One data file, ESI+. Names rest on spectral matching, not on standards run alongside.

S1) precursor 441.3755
81.0708 = 5649 C6H9+
93.0707 = 3274 C7H9+
95.0864 = 9999 C7H11+
105.0708 = 3215 C8H9+
107.0864 = 4707 C8H11+
109.1021 = 7236 C8H13+
119.0864 = 4104 C9H11+
121.1021 = 5790
123.1176 = 2920 C9H15+
133.1019 = 3767
135.1175 = 5151 C10H15+
147.1176 = 3723 C11H15+
161.1332 = 3838 C12H17+
191.1805 = 3825
What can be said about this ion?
Level 2: Protopanaxatriol | C30H52O4 | [M+H-2H2O]+ | CC(C)=CCCC(C)(O)C1CCC2(C)C1C(O)CC1C3(C)CCC(O)C(C)(C)C3C(O)CC12C Isomers are not excluded. It comes off at 7.6 min.

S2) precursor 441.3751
69.0709 = 3823 C5H9+
81.0709 = 6801 C6H9+
95.0865 = 9999 C7H11+
107.0864 = 6240 C8H11+
109.1021 = 8153 C8H13+
119.0865 = 4462 C9H11+
121.1020 = 7128
123.1179 = 4023 C9H15+
133.1020 = 4697
135.1177 = 6669 C10H15+
147.1177 = 4543 C11H15+
149.1333 = 5234 C11H17+
161.1335 = 4499 C12H17+
203.1808 = 4516
What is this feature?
Putatively Protopanaxatriol (C30H52O4, [M+H-2H2O]+): CC(C)=CCCC(C)(O)C1CCC2(C)C1C(O)CC1C3(C)CCC(O)C(C)(C)C3C(O)CC12C. It comes off at 8.0 min.

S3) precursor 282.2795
55.0551 = 3181 C4H7+
57.0707 = 5615 C4H9+
63.9303 = 6669
69.0705 = 9784 C5H9+
71.0862 = 3642 C5H11+
81.0704 = 5161 C6H9+
83.0861 = 9999 C6H11+
95.0860 = 4973 C7H11+
97.0650 = 3281 C6H9O+
97.1016 = 8905 C7H13+
111.1173 = 4299 C8H15+
121.1014 = 4419
135.1172 = 3381 C10H15+
149.1327 = 3147 C11H17+
What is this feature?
[M+H]+ of FA 18:1 amide, C18H35NO; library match, given at the level the spectrum supports. The chain is known only by its carbons and double bonds. It comes off at 9.1 min.

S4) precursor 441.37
69.0706 = 3054 C5H9+
81.0705 = 5620 C6H9+
95.0861 = 9999 C7H11+
107.0860 = 6381 C8H11+
109.1016 = 7577 C8H13+
119.0857 = 3925 C9H11+
121.1015 = 5356
123.1172 = 2995 C9H15+
133.1015 = 3808
135.1170 = 4545 C10H15+
147.1170 = 3889 C11H15+
149.1327 = 3342 C11H17+
161.1327 = 3303 C12H17+
203.1799 = 3254 C15H23+
Annotation?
Tentative: 22-Hydoxy-2-hopen-1-one (C30H48O2, [M+H]+), CC(C)(O)C1CCC2(C)C1CCC1(C)C2CCC2C3(C)C(=O)C=CC(C)(C)C3CCC21C, or a close isomer. It comes off at 7.8 min.

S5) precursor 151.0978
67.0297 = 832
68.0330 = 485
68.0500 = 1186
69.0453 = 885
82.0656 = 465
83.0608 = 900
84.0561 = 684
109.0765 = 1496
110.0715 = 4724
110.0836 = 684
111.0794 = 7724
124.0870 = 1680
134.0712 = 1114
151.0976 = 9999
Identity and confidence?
Not annotated. It comes off at 9.5 min.

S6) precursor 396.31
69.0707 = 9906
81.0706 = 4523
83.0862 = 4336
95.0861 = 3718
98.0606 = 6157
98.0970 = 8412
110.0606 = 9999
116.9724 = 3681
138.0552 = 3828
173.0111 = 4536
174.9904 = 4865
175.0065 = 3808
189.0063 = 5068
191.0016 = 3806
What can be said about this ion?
No annotation. It comes off at 7.7 min.

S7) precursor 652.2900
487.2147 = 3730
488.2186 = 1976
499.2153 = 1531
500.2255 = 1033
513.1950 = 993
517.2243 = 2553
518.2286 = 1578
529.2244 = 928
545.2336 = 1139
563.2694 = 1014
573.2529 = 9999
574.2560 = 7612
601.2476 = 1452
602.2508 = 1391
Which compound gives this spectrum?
Unassigned. It comes off at 7.4 min.

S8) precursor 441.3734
81.0705 = 4150 C6H9+
95.0861 = 7731 C7H11+
109.1017 = 5661 C8H13+
121.1017 = 4368
135.1171 = 7775 C10H15+
137.1326 = 3483 C10H17+
149.0960 = 4153 C10H13O+
161.1325 = 3729 C12H17+
177.1639 = 4054 C13H21+
189.1638 = 5049 C14H21+
191.1791 = 4284 C14H23+
233.1902 = 6234 C16H25O+
235.1690 = 3562 C15H23O2+
287.2372 = 9999 C20H31O+
Identity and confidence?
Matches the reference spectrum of 11-oxo-alpha-amyrin. Formula C30H48O2, ion [M+H]+, structure CC1(C)C(O)CCC2(C)C1CCC1(C)C2C(=O)C=C2C3C(C)C(C)CCC3(C)CCC21C. It comes off at 8.2 min.

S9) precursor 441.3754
81.0706 = 5742 C6H9+
95.0862 = 9999 C7H11+
107.0861 = 4965 C8H11+
109.1017 = 9281 C8H13+
119.0860 = 4321 C9H11+
121.1018 = 6166
123.1173 = 4231 C9H15+
133.1016 = 5385
135.1173 = 5864 C10H15+
137.1329 = 3869 C10H17+
147.1171 = 4550 C11H15+
149.1328 = 6171 C11H17+
161.1327 = 4516 C12H17+
203.1797 = 3774 C15H23+
Identity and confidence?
Level 3: C30H48O2 | [M+H]+ | 22-Hydoxy-2-hopen-1-one or isomer | CC(C)(O)C1CCC2(C)C1CCC1(C)C2CCC2C3(C)C(=O)C=CC(C)(C)C3CCC21C. It comes off at 7.8 min.

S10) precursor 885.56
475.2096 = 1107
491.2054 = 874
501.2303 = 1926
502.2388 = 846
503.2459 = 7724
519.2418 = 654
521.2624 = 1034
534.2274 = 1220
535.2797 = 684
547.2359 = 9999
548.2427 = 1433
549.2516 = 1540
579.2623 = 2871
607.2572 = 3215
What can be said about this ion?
Not annotated. It comes off at 9.3 min.

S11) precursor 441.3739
81.0706 = 5595 C6H9+
95.0861 = 9833 C7H11+
107.0861 = 5956 C8H11+
109.1017 = 9999 C8H13+
119.0859 = 6918 C9H11+
121.1017 = 7187
123.1173 = 5239 C9H15+
133.1015 = 6694
135.1172 = 8329 C10H15+
147.1171 = 6840 C11H15+
149.1329 = 8661 C11H17+
161.1329 = 5297 C12H17+
189.1643 = 4477 C14H21+
203.1799 = 7148 C15H23+
Identity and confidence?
Formula C30H48O2, ion [M+H]+. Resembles 22-Hydoxy-2-hopen-1-one (CC(C)(O)C1CCC2(C)C1CCC1(C)C2CCC2C3(C)C(=O)C=CC(C)(C)C3CCC21C) but not peak for peak; possibly an isomer. It comes off at 7.7 min.

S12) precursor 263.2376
55.0551 = 1468 C4H7+
67.0550 = 8061 C5H7+
69.0707 = 2531 C5H9+
79.0550 = 1565 C6H7+
81.0706 = 9999 C6H9+
83.0862 = 1991 C6H11+
93.0705 = 2820 C7H9+
95.0862 = 8476 C7H11+
107.0861 = 1860 C8H11+
109.1017 = 4194 C8H13+
121.1017 = 1736
123.1173 = 2475 C9H15+
133.1015 = 1501
263.2370 = 1443 precursor
Which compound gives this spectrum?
FA 18:2, C18H32O2, [M+H-H2O]+ (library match). It comes off at 7.5 min.

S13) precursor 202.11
63.9947 = 595
68.0501 = 297
79.0298 = 531 C4H3N2+
93.0453 = 634
95.0610 = 273
119.0606 = 269
120.0560 = 1871 C6H6N3+ (loss of C4H6N2)
121.0641 = 437
134.0715 = 620 C7H8N3+ (loss of C3H4N2)
161.0824 = 9999 C8H9N4+ (loss of C2H3N)
162.0881 = 594
175.0973 = 283
179.0929 = 593
202.1090 = 1742 precursor
Identity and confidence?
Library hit: Zeatin; C10H13N5O; [M+H-H2O]+; CC(=CCNc1ncnc2[nH]cnc12)CO. It comes off at 9.8 min.

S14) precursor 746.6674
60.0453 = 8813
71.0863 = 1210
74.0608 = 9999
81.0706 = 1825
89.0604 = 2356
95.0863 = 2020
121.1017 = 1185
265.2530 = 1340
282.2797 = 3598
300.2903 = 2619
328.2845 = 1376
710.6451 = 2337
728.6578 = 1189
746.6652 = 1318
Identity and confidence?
No annotation. It comes off at 8.4 min.

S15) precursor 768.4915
64.0680 = 893
69.0344 = 942 C4H5O+
93.0708 = 1361 C7H9+
111.0814 = 3608 C7H11O+
121.1020 = 2390
125.0970 = 1788 C8H13O+
143.0712 = 2907 C7H11O3+
167.1076 = 9999 C10H15O2+
168.1112 = 1434
181.1233 = 2895 C11H17O2+
185.1183 = 5073 C10H17O3+
199.1336 = 984 C11H19O3+
201.0381 = 782
203.0538 = 1167
What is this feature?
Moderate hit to Monactin, CCC1CC2CCC(O2)C(C)C(=O)OC(C)CC2CCC(O2)C(C)C(=O)OC(C)CC2CCC(O2)C(C)C(=O)OC(C)CC2CCC(O2)C(C)C(=O)O1; C41H66O12 as [M+NH4]+. The formula is firmer than the structure. It comes off at 8.0 min.

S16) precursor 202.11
68.0501 = 240
79.0297 = 521 C4H3N2+
93.0453 = 627
95.0611 = 228
119.0609 = 298
120.0560 = 1736 C6H6N3+ (loss of C4H6N2)
121.0646 = 425
134.0717 = 511 C7H8N3+ (loss of C3H4N2)
161.0825 = 9999 C8H9N4+ (loss of C2H3N)
162.0878 = 503
175.0982 = 279
179.0932 = 568
202.1091 = 1708 precursor
Annotation?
Putatively Zeatin (C10H13N5O, [M+H-H2O]+): CC(=CCNc1ncnc2[nH]cnc12)CO. It comes off at 9.3 min.

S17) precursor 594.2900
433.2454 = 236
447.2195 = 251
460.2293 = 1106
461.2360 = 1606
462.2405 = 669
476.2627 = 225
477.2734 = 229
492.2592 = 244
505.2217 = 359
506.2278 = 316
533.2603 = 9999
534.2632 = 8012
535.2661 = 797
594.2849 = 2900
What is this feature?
No confident match or formula. It comes off at 7.7 min.

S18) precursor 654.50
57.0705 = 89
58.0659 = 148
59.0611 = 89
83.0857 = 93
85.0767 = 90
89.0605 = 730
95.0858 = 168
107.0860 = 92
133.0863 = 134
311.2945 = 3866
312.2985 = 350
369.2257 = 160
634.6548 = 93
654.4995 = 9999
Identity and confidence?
Unassigned. It comes off at 9.5 min.

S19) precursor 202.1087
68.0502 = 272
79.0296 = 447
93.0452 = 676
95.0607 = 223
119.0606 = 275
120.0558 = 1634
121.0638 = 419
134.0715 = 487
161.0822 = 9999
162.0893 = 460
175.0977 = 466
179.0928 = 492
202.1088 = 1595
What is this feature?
Not annotated. It comes off at 9.1 min.

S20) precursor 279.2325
67.0550 = 7797 C5H7+
69.0706 = 1546 C5H9+
79.0549 = 936 C6H7+
81.0705 = 9999 C6H9+
83.0862 = 1139 C6H11+
93.0704 = 1587 C7H9+
95.0861 = 8783 C7H11+
107.0860 = 1289 C8H11+
109.1017 = 3737 C8H13+
121.1017 = 1562
123.1172 = 1932 C9H15+
135.1171 = 1204 C10H15+
137.1326 = 900 C10H17+
149.0235 = 1225
Which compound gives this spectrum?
FA 18:2;O, C18H32O3, [M+H-H2O]+ (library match). It comes off at 7.2 min.

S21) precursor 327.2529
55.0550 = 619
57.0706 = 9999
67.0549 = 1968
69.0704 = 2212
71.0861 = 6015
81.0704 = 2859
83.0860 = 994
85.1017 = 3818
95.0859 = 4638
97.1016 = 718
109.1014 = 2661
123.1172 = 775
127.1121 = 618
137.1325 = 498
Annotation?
Unknown. It comes off at 7.2 min.

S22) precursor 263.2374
57.0707 = 2135 C4H9+
67.0550 = 5229 C5H7+
81.0705 = 9193 C6H9+
93.0704 = 2558 C7H9+
95.0861 = 9999 C7H11+
107.0860 = 2300 C8H11+
109.1016 = 6562 C8H13+
119.0859 = 2512 C9H11+
121.1016 = 2844
123.1172 = 3144 C9H15+
133.1014 = 3061
147.1170 = 2512 C11H15+
245.2266 = 4052 C18H29+ (loss of H2O)
263.2369 = 3012 precursor
Which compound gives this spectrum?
Putatively 2,4,6-Tri-tert-butylphenol (C18H30O, [M+H]+): CC(C)(C)c1cc(C(C)(C)C)cc(C(C)(C)C)c1O. It comes off at 7.3 min.

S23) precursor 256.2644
57.0707 = 995 C4H9+
69.0707 = 393 C5H9+
71.0863 = 489 C5H11+
74.0608 = 513 C3H8NO+
81.0705 = 142 C6H9+
83.0862 = 392 C6H11+
85.1018 = 225 C6H13+
88.0763 = 1907 C4H10NO+
95.0860 = 363 C7H11+
97.1018 = 228 C7H13+
102.0919 = 1157 C5H12NO+
116.1074 = 363 C6H14NO+
130.1229 = 187 C7H16NO+
256.2638 = 9999 precursor
What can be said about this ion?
Level 2: Palmitamide | C16H33NO | [M+H]+ | CCCCCCCCCCCCCCCC(N)=O In shorthand, FA 16:0 amide. Chain, branch and double-bond positions are not determined. It comes off at 7.2 min.

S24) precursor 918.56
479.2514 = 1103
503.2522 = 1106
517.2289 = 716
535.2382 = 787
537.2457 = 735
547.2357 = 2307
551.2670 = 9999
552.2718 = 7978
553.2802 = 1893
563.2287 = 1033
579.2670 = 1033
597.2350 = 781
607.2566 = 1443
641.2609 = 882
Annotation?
Unknown. It comes off at 9.3 min.

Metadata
Source: Euphorbiaceae
MS platform: Q-Exactive Plus
Study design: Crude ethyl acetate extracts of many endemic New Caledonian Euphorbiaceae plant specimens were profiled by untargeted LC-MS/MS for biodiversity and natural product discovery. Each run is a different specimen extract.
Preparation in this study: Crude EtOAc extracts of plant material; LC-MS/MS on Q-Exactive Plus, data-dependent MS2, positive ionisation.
Method: Q-Exactive Plus, ddMS2, positive mode
Extract: ethyl acetate
Material: plant crude extract
Setting: New Caledonia
Data set: New Caledonian Euphorbiaceae part2
